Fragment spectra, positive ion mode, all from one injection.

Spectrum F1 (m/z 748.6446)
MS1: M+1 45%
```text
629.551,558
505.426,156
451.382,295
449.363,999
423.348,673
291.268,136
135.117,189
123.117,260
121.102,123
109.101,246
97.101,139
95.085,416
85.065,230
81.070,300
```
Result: The ion is C46H86NO6+. Likely class: Glycerolipids. (p = 0.98). RT 1148 s. Energy setting: 30.
Annotated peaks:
  629.551 = C44H71NO+•
  449.363 = C28H49O4+
  291.268 = C20H35O+
  135.117 = C10H15+
  123.117 = C9H15+
  121.102 = C9H13+
  109.101 = C8H13+
  97.101 = C7H13+
  95.085 = C7H11+
  85.065 = C5H9O+
  81.070 = C6H9+

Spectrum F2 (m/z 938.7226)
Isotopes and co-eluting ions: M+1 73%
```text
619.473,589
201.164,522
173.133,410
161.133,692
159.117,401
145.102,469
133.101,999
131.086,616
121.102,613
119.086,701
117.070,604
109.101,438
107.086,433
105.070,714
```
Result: [M+NH4]+ of C61H92O6. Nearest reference: TG 58:13; the fit is partial. RT 1148 s. Energy setting: 30.
Annotated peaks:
  619.473 = C41H63O4+
  173.133 = C13H17+
  161.133 = C12H17+
  159.117 = C12H15+
  145.102 = C11H13+
  133.101 = C10H13+
  131.086 = C10H11+
  121.102 = C9H13+
  119.086 = C9H11+
  117.070 = C9H9+
  109.101 = C8H13+
  107.086 = C8H11+
  105.070 = C8H9+

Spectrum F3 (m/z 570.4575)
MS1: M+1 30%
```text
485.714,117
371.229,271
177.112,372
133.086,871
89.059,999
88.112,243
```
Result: The ion is C29H64NO9+. (p = 0.97). RT 1148 s. Energy setting: 30.
Annotated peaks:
  177.112 = C8H17O4+
  133.086 = C6H13O3+
  89.059 = C4H9O2+

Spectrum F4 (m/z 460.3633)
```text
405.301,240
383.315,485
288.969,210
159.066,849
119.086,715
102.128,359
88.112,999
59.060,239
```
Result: The ion is C25H50NO6+. (p = 0.96). RT 1148 s. Energy setting: 30.
Annotated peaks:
  383.315 = C23H43O4+ loss of C2H7NO2
  159.066 = C7H11O4+
  119.086 = C9H11+

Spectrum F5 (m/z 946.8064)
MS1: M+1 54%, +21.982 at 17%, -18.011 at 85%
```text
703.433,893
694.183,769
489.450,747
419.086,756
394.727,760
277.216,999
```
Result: No confident match or formula. RT 1149 s. Energy setting: 30.

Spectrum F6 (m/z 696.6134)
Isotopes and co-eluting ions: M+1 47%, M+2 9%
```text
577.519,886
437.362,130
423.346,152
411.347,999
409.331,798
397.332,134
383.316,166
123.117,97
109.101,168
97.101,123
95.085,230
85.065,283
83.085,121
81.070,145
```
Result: Lipid: TG 39:1 (C42H78O6, [M+NH4]+). Sum composition; the individual chains are not resolved. RT 1149 s. Energy setting: 30.
Annotated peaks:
  577.519 = C37H69O4+
  437.362 = C27H49O4+
  423.346 = C26H47O4+
  411.347 = C25H47O4+
  409.331 = C25H45O4+
  397.332 = C24H45O4+
  383.316 = C23H43O4+
  123.117 = C9H15+
  109.101 = C8H13+
  97.101 = C7H13+
  95.085 = C7H11+
  85.065 = C5H9O+
  83.085 = C6H11+
  81.070 = C6H9+

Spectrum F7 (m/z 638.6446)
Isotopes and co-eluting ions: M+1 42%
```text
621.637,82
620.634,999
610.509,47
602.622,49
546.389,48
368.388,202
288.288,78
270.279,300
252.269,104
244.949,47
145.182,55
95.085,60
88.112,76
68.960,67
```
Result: Likely formula C41H83NO3 ([M+H]+, ion C41H84NO3+). Likely class: Sphingolipids. (p = 0.99). RT 1149 s. Energy setting: 30.
Annotated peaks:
  620.634 = C41H82NO2+ loss of H2O
  602.622 = C41H80NO+ loss of 2 H2O
  368.388 = C24H50NO+
  288.288 = C17H38NO2+
  270.279 = C17H36NO+
  252.269 = C17H34N+
  95.085 = C7H11+
  88.112 = C5H14N+

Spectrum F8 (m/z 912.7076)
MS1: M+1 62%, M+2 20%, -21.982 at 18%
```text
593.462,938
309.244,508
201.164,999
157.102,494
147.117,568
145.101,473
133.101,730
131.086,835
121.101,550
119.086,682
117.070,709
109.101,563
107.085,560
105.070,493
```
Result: The ion is C59H94NO6+. Likely class: Glycerolipids. (p = 1.00). RT 1150 s. Energy setting: 30.
Annotated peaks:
  309.244 = C22H31N+•
  201.164 = C15H21+
  157.102 = C12H13+
  147.117 = C11H15+
  145.101 = C11H13+
  133.101 = C10H13+
  131.086 = C10H11+
  121.101 = C9H13+
  119.086 = C9H11+
  117.070 = C9H9+
  109.101 = C8H13+
  107.085 = C8H11+
  105.070 = C8H9+

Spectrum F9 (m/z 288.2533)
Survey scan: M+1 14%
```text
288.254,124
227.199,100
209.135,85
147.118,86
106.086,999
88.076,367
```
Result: Lauryl diethanolamide, CCCCCCCCCCCC(=O)N(CCO)CCO or a close isomer (C16H33NO3, [M+H]+). Likely class: Fatty Acyls. (p = 0.98). RT 1150 s. Energy setting: 30.
Chance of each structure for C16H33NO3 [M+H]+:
  Lauryl diethanolamide, CCCCCCCCCCCC(=O)N(CCO)CCO: 0.16
  other: 0.84
Annotated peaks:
  288.254 = C16H34NO3+ (precursor)
  227.199 = C14H27O2+ loss of C2H7NO
  106.086 = C4H12NO2+
  88.076 = C4H10NO+

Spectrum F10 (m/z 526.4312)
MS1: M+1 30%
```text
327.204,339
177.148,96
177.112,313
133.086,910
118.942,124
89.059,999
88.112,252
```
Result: The ion is C27H60NO8+. (p = 0.99). RT 1150 s. Energy setting: 30.
Annotated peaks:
  177.148 = C9H21O3+

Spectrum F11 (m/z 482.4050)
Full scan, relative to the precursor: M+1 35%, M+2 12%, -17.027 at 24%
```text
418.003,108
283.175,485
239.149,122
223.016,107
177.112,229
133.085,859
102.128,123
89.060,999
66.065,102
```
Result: Likely formula C25H52O7 ([M+NH4]+, ion C25H56NO7+). Likely class: Organooxygen compounds. (p = 0.92). RT 1150 s. Energy setting: 30.
Chance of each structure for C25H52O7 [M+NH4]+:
  CCCCCCCCCCCCCOCCOCCOCCOCCOCCOCCO: 0.28
  CCCCCCCCCCCC(C)OCCOCCOCCOCCOCCOCCO (in silico): 0.06
  other: 0.66
Annotated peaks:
  283.175 = C12H27O7+
  239.149 = C10H23O6+

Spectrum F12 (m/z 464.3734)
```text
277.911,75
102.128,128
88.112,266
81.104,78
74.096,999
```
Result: The ion is C28H50NO4+. (p = 0.98). RT 1150 s. Energy setting: 30.
Annotated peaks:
  102.128 = C6H16N+
  88.112 = C5H14N+
  74.096 = C4H12N+

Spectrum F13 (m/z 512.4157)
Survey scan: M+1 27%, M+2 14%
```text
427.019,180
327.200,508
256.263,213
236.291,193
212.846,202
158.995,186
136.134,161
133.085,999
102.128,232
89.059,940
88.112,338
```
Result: The ion is C26H58NO8+. Likely class: Organooxygen compounds. (p = 0.99). RT 1152 s. Energy setting: 30.
Annotated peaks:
  327.200 = C14H31O8+
  256.263 = C16H34NO+
  133.085 = C6H13O3+
  89.059 = C4H9O2+

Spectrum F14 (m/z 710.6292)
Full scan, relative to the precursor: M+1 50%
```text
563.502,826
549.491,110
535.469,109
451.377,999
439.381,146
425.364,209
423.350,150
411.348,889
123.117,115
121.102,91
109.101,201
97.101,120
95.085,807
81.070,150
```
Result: [M+NH4]+ of TG 40:1, C43H80O6 (rule-based lipid annotation). RT 1152 s. Energy setting: 30.
Annotated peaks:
  563.502 = C36H67O4+
  451.377 = C28H51O4+
  123.117 = C9H15+
  121.102 = C9H13+
  109.101 = C8H13+
  97.101 = C7H13+
  95.085 = C7H11+
  81.070 = C6H9+

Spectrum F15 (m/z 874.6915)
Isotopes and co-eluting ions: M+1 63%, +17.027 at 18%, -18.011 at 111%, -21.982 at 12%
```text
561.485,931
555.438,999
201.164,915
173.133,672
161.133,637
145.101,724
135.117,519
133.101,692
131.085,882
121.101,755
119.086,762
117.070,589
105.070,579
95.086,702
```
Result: The ion is C56H92NO6+. (p = 1.00). RT 1152 s. Energy setting: 30.
Annotated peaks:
  561.485 = C36H65O4+
  555.438 = C36H59O4+
  201.164 = C15H21+
  173.133 = C13H17+
  161.133 = C12H17+
  145.101 = C11H13+
  135.117 = C10H15+
  133.101 = C10H13+
  131.085 = C10H11+
  121.101 = C9H13+
  119.086 = C9H11+
  117.070 = C9H9+
  105.070 = C8H9+
  95.086 = C7H11+

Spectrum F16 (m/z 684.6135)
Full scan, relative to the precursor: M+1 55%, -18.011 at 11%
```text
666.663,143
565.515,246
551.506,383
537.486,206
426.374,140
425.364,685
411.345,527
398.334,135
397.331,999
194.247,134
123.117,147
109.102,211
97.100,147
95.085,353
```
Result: The ion is C41H82NO6+. (p = 0.99). RT 1153 s. Energy setting: 30.
Annotated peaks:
  551.506 = C38H65NO+•
  537.486 = C34H65O4+
  411.345 = C25H47O4+
  397.331 = C24H45O4+
  123.117 = C9H15+
  109.102 = C8H13+
  97.100 = C7H13+
  95.085 = C7H11+

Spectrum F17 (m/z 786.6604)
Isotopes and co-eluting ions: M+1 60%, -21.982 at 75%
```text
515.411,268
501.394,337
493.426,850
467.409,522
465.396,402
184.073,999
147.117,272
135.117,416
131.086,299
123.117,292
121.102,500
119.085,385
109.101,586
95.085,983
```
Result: The ion is best explained as C49H88NO6+. RT 1154 s. Energy setting: 30.
Annotated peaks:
  493.426 = C34H55NO+•
  467.409 = C29H55O4+
  465.396 = C32H51NO+•
  184.073 = C9H12O4+•
  147.117 = C11H15+
  135.117 = C10H15+
  131.086 = C10H11+
  123.117 = C9H15+
  121.102 = C9H13+
  119.085 = C9H11+
  109.101 = C8H13+
  95.085 = C7H11+

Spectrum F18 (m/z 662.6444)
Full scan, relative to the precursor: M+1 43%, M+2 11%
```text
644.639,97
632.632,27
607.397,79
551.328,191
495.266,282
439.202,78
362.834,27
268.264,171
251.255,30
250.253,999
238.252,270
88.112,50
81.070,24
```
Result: Likely formula C43H83NO3 ([M+H]+, ion C43H84NO3+). Likely class: Sphingolipids. (p = 0.99). RT 1154 s. Energy setting: 30.
Annotated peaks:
  250.253 = C17H32N+
  238.252 = C16H32N+
  88.112 = C5H14N+

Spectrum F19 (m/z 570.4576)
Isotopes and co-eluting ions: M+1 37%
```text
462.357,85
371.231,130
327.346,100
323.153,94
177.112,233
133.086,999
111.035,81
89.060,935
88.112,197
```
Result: Likely formula C29H60O9 ([M+NH4]+, ion C29H64NO9+). Likely class: Organooxygen compounds. (p = 0.93). RT 1154 s. Energy setting: 30.
Chance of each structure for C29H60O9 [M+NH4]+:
  CCCCCCCCCCCC(C)OCCOCCOCCOCCOCCOCCOCCOCCO: 0.26
  CCCCCCCCCCCCCOCCOCCOCCOCCOCCOCCOCCOCCO: 0.14
  CCCCCCCCCCC(CC)OCCOCCOCCOCCOCCOCCOCCOCCO (in silico): 0.04
  CCCCCCC(CCCCCC)OCCOCCOCCOCCOCCOCCOCCOCCO (in silico): 0.03
  other: 0.53
Annotated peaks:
  177.112 = C8H17O4+
  133.086 = C6H13O3+
  89.060 = C4H9O2+

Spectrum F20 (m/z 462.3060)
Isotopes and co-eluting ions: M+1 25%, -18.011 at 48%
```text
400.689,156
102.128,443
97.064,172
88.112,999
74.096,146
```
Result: The ion is best explained as C23H44NO8+. RT 1155 s. Energy setting: 30.
Annotated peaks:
  97.064 = C6H9O+

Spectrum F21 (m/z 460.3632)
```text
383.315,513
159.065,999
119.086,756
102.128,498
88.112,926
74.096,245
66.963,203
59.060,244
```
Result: The ion is C25H50NO6+. (p = 0.96). RT 1155 s. Energy setting: 30.
Annotated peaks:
  383.315 = C23H43O4+ loss of C2H7NO2
  159.065 = C7H11O4+
  119.086 = C9H11+

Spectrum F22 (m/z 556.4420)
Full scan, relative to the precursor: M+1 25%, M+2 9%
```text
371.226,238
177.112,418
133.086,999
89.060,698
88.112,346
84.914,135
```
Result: The ion is C28H62NO9+. Likely class: Organooxygen compounds. (p = 1.00). RT 1155 s. Energy setting: 30.
Annotated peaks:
  177.112 = C8H17O4+
  133.086 = C6H13O3+
  89.060 = C4H9O2+

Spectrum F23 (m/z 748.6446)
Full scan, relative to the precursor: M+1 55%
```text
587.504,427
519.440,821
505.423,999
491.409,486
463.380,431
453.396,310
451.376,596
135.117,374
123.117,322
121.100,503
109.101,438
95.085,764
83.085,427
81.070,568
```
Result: Lipid: TG 43:3 (C46H82O6, [M+NH4]+). RT 1156 s. Energy setting: 30.
Annotated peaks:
  587.504 = C38H67O4+
  519.440 = C33H59O4+
  505.423 = C32H57O4+
  491.409 = C31H55O4+
  451.376 = C28H51O4+
  135.117 = C10H15+
  123.117 = C9H15+
  121.100 = C9H13+
  109.101 = C8H13+
  95.085 = C7H11+
  83.085 = C6H11+
  81.070 = C6H9+

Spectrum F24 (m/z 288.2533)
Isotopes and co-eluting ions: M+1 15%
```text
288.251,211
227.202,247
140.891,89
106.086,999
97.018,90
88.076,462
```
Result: Lauryl diethanolamide, CCCCCCCCCCCC(=O)N(CCO)CCO or a close isomer (C16H33NO3, [M+H]+). Likely class: Fatty Acyls. (p = 0.99). RT 1156 s. Energy setting: 30.
Chance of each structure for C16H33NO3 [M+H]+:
  Lauryl diethanolamide, CCCCCCCCCCCC(=O)N(CCO)CCO: 0.16
  other: 0.84
Annotated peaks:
  288.251 = C16H34NO3+ (precursor)
  106.086 = C4H12NO2+
  88.076 = C4H10NO+

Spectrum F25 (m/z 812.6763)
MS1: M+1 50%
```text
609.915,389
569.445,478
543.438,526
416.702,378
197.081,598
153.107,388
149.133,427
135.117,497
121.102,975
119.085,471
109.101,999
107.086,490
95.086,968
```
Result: triacylglycerol; TG 48:6; C51H86O6; [M+NH4]+. RT 1156 s. Energy setting: 30.
Annotated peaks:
  197.081 = C10H13O4+
  149.133 = C11H17+
  135.117 = C10H15+
  121.102 = C9H13+
  119.085 = C9H11+
  109.101 = C8H13+
  107.086 = C8H11+
  95.086 = C7H11+

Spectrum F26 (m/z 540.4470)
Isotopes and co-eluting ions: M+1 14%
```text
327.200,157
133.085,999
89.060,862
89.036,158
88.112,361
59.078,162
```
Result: The ion is C28H62NO8+. Likely class: Organooxygen compounds. (p = 0.98). RT 1156 s. Energy setting: 30.
Annotated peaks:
  327.200 = C14H31O8+

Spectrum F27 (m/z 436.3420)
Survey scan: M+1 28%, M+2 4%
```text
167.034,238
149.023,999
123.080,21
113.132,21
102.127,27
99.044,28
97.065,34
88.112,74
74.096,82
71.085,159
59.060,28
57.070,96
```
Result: Likely formula C26H42O4 ([M+NH4]+, ion C26H46NO4+). Likely class: Benzene and substituted derivatives. (p = 0.97). RT 1157 s. Energy setting: 30.
Annotated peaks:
  167.034 = C8H7O4+
  149.023 = C8H5O3+
  71.085 = C5H11+
  57.070 = C4H9+

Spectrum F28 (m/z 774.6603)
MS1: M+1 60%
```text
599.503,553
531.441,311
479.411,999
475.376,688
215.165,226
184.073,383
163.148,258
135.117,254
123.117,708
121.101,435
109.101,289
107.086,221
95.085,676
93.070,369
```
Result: Lipid: TG 45:4 (C48H84O6, [M+NH4]+). RT 1157 s. Energy setting: 30.
Annotated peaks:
  599.503 = C39H67O4+
  531.441 = C34H59O4+
  475.376 = C30H51O4+
  215.165 = C12H23O3+
  163.148 = C12H19+
  135.117 = C10H15+
  123.117 = C9H15+
  121.101 = C9H13+
  109.101 = C8H13+
  107.086 = C8H11+
  95.085 = C7H11+
  93.070 = C7H9+

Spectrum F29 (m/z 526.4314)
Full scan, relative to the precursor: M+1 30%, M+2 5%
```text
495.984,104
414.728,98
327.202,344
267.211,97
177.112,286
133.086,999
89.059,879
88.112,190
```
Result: Likely formula C27H56O8 ([M+NH4]+, ion C27H60NO8+). (p = 0.96). RT 1157 s. Energy setting: 30.
Chance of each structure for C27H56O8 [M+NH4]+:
  CCCCCCCCCCCCCOCCOCCOCCOCCOCCOCCOCCO: 0.19
  CCCCCCCCCCCC(C)OCCOCCOCCOCCOCCOCCOCCO (in silico): 0.10
  other: 0.71

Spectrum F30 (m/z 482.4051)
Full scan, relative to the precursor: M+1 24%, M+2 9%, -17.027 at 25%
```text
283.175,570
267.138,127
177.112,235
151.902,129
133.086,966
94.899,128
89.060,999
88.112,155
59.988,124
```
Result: Likely formula C25H52O7 ([M+NH4]+, ion C25H56NO7+). (p = 0.92). RT 1157 s. Energy setting: 30.
Chance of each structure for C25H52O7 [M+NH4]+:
  CCCCCCCCCCCCCOCCOCCOCCOCCOCCOCCO: 0.28
  CCCCCCCCCCCC(C)OCCOCCOCCOCCOCCOCCO (in silico): 0.06
  other: 0.66
Annotated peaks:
  283.175 = C12H27O7+

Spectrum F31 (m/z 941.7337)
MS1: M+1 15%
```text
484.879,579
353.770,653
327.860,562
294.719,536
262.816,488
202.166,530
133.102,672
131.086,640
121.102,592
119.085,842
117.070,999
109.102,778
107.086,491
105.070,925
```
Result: The ion is C60H97N2O6+. This ion alone may not settle the call. (p = 0.95). RT 1158 s. Energy setting: 30.
Annotated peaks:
  131.086 = C10H11+
  121.102 = C9H13+
  119.085 = C9H11+
  117.070 = C9H9+
  109.102 = C8H13+
  107.086 = C8H11+
  105.070 = C8H9+

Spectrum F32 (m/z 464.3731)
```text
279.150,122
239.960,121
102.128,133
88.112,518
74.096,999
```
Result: The ion is C28H50NO4+. (p = 0.98). RT 1158 s. Energy setting: 30.
Annotated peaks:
  102.128 = C6H16N+
  88.112 = C5H14N+
  74.096 = C4H12N+

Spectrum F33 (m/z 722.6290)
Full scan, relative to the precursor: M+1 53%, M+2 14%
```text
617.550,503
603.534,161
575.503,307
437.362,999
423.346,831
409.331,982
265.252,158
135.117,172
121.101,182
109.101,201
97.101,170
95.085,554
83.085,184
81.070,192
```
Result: [M+NH4]+ of TG 41:2, C44H80O6 (rule-based lipid annotation). RT 1159 s. Energy setting: 30.
Annotated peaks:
  617.550 = C40H73O4+
  603.534 = C39H71O4+
  575.503 = C37H67O4+
  437.362 = C27H49O4+
  423.346 = C26H47O4+
  409.331 = C25H45O4+
  265.252 = C18H33O+
  135.117 = C10H15+
  121.101 = C9H13+
  109.101 = C8H13+
  97.101 = C7H13+
  95.085 = C7H11+
  83.085 = C6H11+
  81.070 = C6H9+

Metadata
Organism: Caenorhabditis elegans
Instrument: Thermo Orbitrap ID-X Tribrid
Time: day 1 adult
Method: positive mode lipidomics, C18
Medium: NGM plates with OP50, 51 mM NaCl
Genotype: wild type
Material: whole worms (day 1 adults)
Sample: sample source: C.Elegans tissue
Project: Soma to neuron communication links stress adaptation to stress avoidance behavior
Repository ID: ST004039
